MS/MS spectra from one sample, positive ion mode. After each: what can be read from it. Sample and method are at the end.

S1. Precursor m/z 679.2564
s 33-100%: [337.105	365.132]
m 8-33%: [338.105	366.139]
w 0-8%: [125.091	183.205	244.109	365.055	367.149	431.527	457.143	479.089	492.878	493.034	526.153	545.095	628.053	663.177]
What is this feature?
Formula only (level 4): C39H31FN8O3, [M+H]+. Retention time: 83 s.

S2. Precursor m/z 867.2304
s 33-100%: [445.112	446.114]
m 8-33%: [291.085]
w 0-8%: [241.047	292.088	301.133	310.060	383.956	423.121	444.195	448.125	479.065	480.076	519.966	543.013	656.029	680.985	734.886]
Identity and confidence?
Peaks explained: 445.112 C22H21O10+, 423.121 C27H19O5+, 291.085 C15H15O6+. Composition C40H44NaO20+; not identified further. Likely class: Flavonoids. Retention time: 95 s.

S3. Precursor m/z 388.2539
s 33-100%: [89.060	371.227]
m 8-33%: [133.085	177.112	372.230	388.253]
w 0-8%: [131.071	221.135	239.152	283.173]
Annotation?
Main product ions: 371.227 C16H35O9+, 89.060 C4H9O2+. C16H34O9, seen as [M+NH4]+; assigned to Octaethylene glycol, OCCOCCOCCOCCOCCOCCOCCOCCO. Likely class: Organooxygen compounds. Retention time: 138 s.
Chance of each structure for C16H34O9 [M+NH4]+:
  Octaethylene glycol, OCCOCCOCCOCCOCCOCCOCCOCCO, p=0.91
  not listed, p=0.09

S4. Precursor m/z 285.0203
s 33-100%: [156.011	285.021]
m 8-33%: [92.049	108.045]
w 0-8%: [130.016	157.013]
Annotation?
Assigned ions: 156.011 C6H6NO2S+, 108.045 C6H6NO+. [M+H]+, C10H9ClN4O2S, Nc1ccc(S(=O)(=O)Nc2ccc(Cl)nn2)cc1, Sulfachloropyridazine [level 2] Ambiguous: Sulfaclozine (Nc1ccc(S(=O)(=O)Nc2cncc(Cl)n2)cc1) fits too. Retention time: 154 s.

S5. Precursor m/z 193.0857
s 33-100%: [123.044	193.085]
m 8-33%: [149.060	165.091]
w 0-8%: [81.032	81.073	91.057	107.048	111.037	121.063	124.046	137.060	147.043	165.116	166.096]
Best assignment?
Assigned ions: 165.091 C10H13O2+, 149.060 C9H9O2+, 147.043 C9H7O2+, 123.044 C7H7O2+, 107.048 C7H7O+. Composition C11H13O3+; not identified further. Retention time: 154 s.

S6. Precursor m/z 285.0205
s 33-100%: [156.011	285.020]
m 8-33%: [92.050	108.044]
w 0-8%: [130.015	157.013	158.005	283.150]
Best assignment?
Fragments: 156.011 C6H6NO2S+, 108.044 C6H6NO+, 92.050 C6H6N+. C10H9ClN4O2S, seen as [M+H]+; assigned to Sulfachloropyridazine, Nc1ccc(S(=O)(=O)Nc2ccc(Cl)nn2)cc1. Likely class: Benzene and substituted derivatives. Retention time: 154 s.
Chance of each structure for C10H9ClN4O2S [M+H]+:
  Sulfachloropyridazine, Nc1ccc(S(=O)(=O)Nc2ccc(Cl)nn2)cc1, p=0.91
  Sulfaclozine, Nc1ccc(S(=O)(=O)Nc2cncc(Cl)n2)cc1, p=0.04
  not listed, p=0.05

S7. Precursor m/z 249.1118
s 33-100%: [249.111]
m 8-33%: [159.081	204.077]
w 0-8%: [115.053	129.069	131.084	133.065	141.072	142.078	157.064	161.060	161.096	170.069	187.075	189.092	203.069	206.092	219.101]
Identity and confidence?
Composition C14H17O4+; not identified further. Retention time: 162 s.
Chance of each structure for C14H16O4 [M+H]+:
  COC(=O)C1(C)CCc2cc(OC)ccc2C1=O, p=0.22
  7-hydroxy-3-(2-hydroxypropyl)-5,6-dimethylisochromen-1-one, Cc1c(O)cc2c(=O)oc(CC(C)O)cc2c1C, p=0.08
  COC(=O)C1CC2(C)OC2c2cccc(OC)c21, p=0.04
  not listed, p=0.66

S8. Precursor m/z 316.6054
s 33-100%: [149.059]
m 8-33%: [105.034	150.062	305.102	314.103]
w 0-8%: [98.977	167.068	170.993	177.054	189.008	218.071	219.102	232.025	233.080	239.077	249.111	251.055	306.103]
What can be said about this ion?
No confident match or formula. Retention time: 162 s.

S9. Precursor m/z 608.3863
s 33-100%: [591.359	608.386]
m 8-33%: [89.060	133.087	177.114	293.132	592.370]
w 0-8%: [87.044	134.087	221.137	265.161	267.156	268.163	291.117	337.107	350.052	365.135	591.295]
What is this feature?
Composition C26H58NO14+; not identified further. Likely class: Organooxygen compounds. Retention time: 168 s.

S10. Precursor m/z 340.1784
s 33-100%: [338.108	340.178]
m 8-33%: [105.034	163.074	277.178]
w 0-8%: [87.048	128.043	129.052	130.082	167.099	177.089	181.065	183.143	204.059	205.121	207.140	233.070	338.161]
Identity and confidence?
Not annotated. Retention time: 173 s.

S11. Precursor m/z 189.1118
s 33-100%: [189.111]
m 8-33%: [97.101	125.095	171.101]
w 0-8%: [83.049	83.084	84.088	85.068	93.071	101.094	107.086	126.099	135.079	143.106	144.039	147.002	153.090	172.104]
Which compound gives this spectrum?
Losses: H2O (water) to 171.101, CH2O2 (formic acid (or H2O + CO)) to 143.106. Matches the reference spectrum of Azelaic acid. Formula C9H16O4, ion [M+H]+, structure O=C(O)CCCCCCCC(=O)O. Belongs to Lipids and lipid-like molecules > Fatty Acyls. Retention time: 177 s.

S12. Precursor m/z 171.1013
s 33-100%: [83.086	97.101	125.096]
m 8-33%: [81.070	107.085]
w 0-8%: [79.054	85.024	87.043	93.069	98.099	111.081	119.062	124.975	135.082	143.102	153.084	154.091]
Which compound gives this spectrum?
Composition C9H15O3+; not identified further. Retention time: 178 s.

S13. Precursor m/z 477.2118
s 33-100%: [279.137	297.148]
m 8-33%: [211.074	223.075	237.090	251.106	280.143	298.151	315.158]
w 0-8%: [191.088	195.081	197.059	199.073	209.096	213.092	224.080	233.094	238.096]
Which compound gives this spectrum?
Ion C25H33O9+, likely [M+H]+ of C25H32O9; structure open. Retention time: 189 s.

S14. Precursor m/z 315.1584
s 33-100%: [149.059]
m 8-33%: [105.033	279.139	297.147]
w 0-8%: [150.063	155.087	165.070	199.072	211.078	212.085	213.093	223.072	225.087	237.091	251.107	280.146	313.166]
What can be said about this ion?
Ion C19H23O4+, likely [M+H]+ of C19H22O4; structure open. Likely class: Benzene and substituted derivatives. Retention time: 190 s.

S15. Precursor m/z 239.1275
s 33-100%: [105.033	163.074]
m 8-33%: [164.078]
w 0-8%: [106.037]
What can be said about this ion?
Ion C13H19O4+, likely [M+H]+ of C13H18O4; structure open. Likely class: Benzene and substituted derivatives. Retention time: 233 s.
Chance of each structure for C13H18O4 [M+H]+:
  1-(2-hydroxypropoxy)propan-2-yl benzoate, CC(O)COCC(C)OC(=O)c1ccccc1, p=0.30
  3-(3-hydroxypropoxy)propyl benzoate, O=C(OCCCOCCCO)c1ccccc1, p=0.12
  2-(2-hydroxypropoxy)propyl benzoate, CC(O)COC(C)COC(=O)c1ccccc1, p=0.06
  1-(1-hydroxypropan-2-yloxy)propan-2-yl benzoate, CC(CO)OCC(C)OC(=O)c1ccccc1, p=0.06
  2-(1-hydroxypropan-2-yloxy)propyl benzoate, CC(CO)OC(C)COC(=O)c1ccccc1, p=0.03
  not listed, p=0.43

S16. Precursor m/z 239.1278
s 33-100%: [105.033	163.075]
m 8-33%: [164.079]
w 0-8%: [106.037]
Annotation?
Fragments: 163.075 C10H11O2+, 105.033 C7H5O+. Ion C13H19O4+, likely [M+H]+ of C13H18O4; structure open. Likely class: Benzene and substituted derivatives. Retention time: 234 s.
Chance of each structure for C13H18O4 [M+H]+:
  1-(2-hydroxypropoxy)propan-2-yl benzoate, CC(O)COCC(C)OC(=O)c1ccccc1, p=0.19
  1-(1-hydroxypropan-2-yloxy)propan-2-yl benzoate, CC(CO)OCC(C)OC(=O)c1ccccc1, p=0.09
  2-(2-hydroxypropoxy)propyl benzoate, CC(O)COC(C)COC(=O)c1ccccc1, p=0.08
  3-(3-hydroxypropoxy)propyl benzoate, O=C(OCCCOCCCO)c1ccccc1, p=0.06
  2-(1-hydroxypropan-2-yloxy)propyl benzoate, CC(CO)OC(C)COC(=O)c1ccccc1, p=0.04
  not listed, p=0.54

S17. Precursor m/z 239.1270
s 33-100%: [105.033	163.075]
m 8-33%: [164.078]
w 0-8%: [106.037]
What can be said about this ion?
Assigned ions: 163.075 C10H11O2+, 105.033 C7H5O+. Ion C13H19O4+, likely [M+H]+ of C13H18O4; structure open. Likely class: Benzene and substituted derivatives. Retention time: 234 s.
Chance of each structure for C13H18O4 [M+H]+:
  1-(2-hydroxypropoxy)propan-2-yl benzoate, CC(O)COCC(C)OC(=O)c1ccccc1, p=0.30
  3-(3-hydroxypropoxy)propyl benzoate, O=C(OCCCOCCCO)c1ccccc1, p=0.12
  2-(2-hydroxypropoxy)propyl benzoate, CC(O)COC(C)COC(=O)c1ccccc1, p=0.06
  1-(1-hydroxypropan-2-yloxy)propan-2-yl benzoate, CC(CO)OCC(C)OC(=O)c1ccccc1, p=0.06
  2-(1-hydroxypropan-2-yloxy)propyl benzoate, CC(CO)OC(C)COC(=O)c1ccccc1, p=0.03
  not listed, p=0.43

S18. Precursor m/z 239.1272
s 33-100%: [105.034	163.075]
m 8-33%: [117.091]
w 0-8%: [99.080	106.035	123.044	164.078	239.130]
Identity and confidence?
Peaks explained: 163.075 C10H11O2+, 123.044 C7H7O2+, 117.091 C6H13O2+, 105.034 C7H5O+. Ion C13H19O4+, likely [M+H]+ of C13H18O4; structure open. Likely class: Benzene and substituted derivatives. Retention time: 239 s.
Chance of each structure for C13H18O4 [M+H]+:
  1-(2-hydroxypropoxy)propan-2-yl benzoate, CC(O)COCC(C)OC(=O)c1ccccc1, p=0.30
  3-(3-hydroxypropoxy)propyl benzoate, O=C(OCCCOCCCO)c1ccccc1, p=0.12
  2-(2-hydroxypropoxy)propyl benzoate, CC(O)COC(C)COC(=O)c1ccccc1, p=0.06
  1-(1-hydroxypropan-2-yloxy)propan-2-yl benzoate, CC(CO)OCC(C)OC(=O)c1ccccc1, p=0.06
  2-(1-hydroxypropan-2-yloxy)propyl benzoate, CC(CO)OC(C)COC(=O)c1ccccc1, p=0.03
  not listed, p=0.43

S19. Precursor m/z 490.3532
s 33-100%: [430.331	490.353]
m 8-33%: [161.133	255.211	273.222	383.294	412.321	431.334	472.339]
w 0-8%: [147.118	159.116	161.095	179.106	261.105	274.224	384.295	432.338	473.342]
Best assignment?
Ion C29H48NO5+, likely [M+H]+ of C29H47NO5; structure open. Likely class: Steroids and steroid derivatives. Retention time: 239 s.
Chance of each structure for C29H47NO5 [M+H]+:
  CC(=O)OC1CC(CO)CNC12OC1CC3C4CCC5CC(O)CCC5(C)C4CCC3(C)C1C2C (in silico), p=0.15
  CC(=O)OC1CCC2(C)C(CCC3C2CCC2(C)C3CC3OC4(NCC(CO)CC4O)C(C)C32)C1 (in silico), p=0.03
  not listed, p=0.82

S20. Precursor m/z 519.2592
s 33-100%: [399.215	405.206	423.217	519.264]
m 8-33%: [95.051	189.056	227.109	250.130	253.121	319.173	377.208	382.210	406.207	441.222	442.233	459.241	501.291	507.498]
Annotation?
Not annotated. Retention time: 247 s.

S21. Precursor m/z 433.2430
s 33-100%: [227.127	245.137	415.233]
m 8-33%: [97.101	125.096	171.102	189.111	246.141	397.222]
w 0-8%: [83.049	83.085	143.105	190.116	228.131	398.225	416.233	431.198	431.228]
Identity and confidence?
Main product ions: 245.137 C12H21O5+, 227.127 C12H19O4+. Ion formula probably C21H37O9+. Retention time: 249 s.

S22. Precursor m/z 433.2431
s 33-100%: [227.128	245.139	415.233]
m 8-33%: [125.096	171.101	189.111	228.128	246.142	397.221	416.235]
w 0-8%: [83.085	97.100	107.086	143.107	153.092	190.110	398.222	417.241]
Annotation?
Ion formula probably C21H37O9+. Retention time: 251 s.

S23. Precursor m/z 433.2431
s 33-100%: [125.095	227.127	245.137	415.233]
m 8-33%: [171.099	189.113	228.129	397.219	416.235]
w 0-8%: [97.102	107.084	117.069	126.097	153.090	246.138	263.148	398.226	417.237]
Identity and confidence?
Ion formula probably C21H37O9+. Retention time: 252 s.

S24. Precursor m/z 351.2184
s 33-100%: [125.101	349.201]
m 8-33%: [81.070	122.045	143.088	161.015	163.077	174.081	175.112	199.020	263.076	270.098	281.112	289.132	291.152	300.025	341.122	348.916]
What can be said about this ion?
Not annotated. Retention time: 259 s.

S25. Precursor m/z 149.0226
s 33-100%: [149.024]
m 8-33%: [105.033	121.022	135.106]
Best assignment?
Composition C8H5O3+; not identified further. Retention time: 271 s.

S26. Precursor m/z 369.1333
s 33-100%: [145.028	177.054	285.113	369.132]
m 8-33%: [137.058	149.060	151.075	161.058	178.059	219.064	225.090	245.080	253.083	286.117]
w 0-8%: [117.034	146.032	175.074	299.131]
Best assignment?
Neutral formula C21H20O6 ([M+H]+); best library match curcumin, SMILES COc1cc(C=CC(=O)CC(=O)C=Cc2ccc(O)c(OC)c2)ccc1O. The isomer COc1cc(C=CC(=O)C=C(O)C=Cc2ccc(O)c(OC)c2)ccc1O fits about as well. (Diarylheptanoids). Retention time: 295 s.

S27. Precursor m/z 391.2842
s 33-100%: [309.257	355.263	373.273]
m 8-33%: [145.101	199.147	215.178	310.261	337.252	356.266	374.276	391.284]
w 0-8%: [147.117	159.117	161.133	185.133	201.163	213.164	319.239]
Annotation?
Fragments: 373.273 C24H37O3+, 355.263 C24H35O2+, 309.257 C23H33+. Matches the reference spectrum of 12-Ketolithocholic acid. Formula C24H38O4, ion [M+H]+, structure C12CCC3C(CC(=O)C4(C)C(C(C)CCC(=O)O)CCC34)C1(C)CCC(O)C2. Belongs to Lipids and lipid-like molecules > Steroids and steroid derivatives. Retention time: 295 s.

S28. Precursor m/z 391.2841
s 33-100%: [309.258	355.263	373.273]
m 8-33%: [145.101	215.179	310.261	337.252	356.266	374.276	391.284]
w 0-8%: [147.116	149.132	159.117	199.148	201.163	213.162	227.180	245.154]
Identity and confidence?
Putatively 12-Ketolithocholic acid (C24H38O4, [M+H]+): CC(CCC(=O)O)C1CCC2C3CCC4CC(O)CCC4(C)C3CC(=O)C12C. Belongs to Steroids and steroid derivatives. Retention time: 296 s.

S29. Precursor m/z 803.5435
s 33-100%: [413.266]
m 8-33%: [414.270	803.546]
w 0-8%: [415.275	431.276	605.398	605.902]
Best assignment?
Composition C48H76NaO8+; not identified further. Likely class: Steroids and steroid derivatives. Retention time: 296 s.

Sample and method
Organism: Homo sapiens
Instrument: maXis
This injection: material: feces
Title: Danone fermentation study
Keywords: fecal, fermentation, fermented foods
